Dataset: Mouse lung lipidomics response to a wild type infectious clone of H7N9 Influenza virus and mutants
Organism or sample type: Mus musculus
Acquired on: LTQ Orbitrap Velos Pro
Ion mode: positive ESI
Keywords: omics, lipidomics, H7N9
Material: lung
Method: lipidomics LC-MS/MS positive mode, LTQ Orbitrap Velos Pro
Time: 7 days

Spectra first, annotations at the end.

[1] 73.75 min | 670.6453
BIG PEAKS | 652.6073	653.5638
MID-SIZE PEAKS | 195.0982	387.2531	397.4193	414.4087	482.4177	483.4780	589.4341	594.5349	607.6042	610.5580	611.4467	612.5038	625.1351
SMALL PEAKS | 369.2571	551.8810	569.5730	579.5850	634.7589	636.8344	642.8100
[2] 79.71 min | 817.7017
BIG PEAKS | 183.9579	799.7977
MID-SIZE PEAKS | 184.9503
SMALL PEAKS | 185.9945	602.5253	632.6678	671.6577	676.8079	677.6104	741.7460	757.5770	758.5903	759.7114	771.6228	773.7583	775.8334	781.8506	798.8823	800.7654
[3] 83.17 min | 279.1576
BIG PEAKS | 109.1007 [C8H13+ (C8H10O4 lost)]	137.0955 [C9H13O+ (C7H10O3 lost)]	149.0225 [C8H5O3+ (C8H18O lost)]	261.2189
MID-SIZE PEAKS | 95.0853 [C7H11+ (C9H12O4 lost)]	107.0851 [C8H11+ (C8H12O4 lost)]	116.9675	121.1005 [C9H13+ (C7H10O4 lost)]	123.0799 [C8H11O+ (C8H12O3 lost)]	123.1163 [C9H15+ (C7H8O4 lost)]	125.0952 [C8H13O+ (C8H10O3 lost)]	135.0801 [C9H11O+ (C7H12O3 lost)]	135.1163 [C10H15+ (C6H8O4 lost)]	137.1311 [C10H17+ (C6H6O4 lost)]	149.1318 [C11H17+ (C5H6O4 lost)]	151.1108 [C10H15O+ (C6H8O3 lost)]	163.1125	177.1263 [C12H17O+ (C4H6O3 lost)]	221.1144	243.2087	261.1393	261.1746

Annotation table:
1 (670.6453): Unassigned.
2 (817.7017): Unknown.
3 (279.1576): Ion formula C16H23O4+; adduct and structure open.
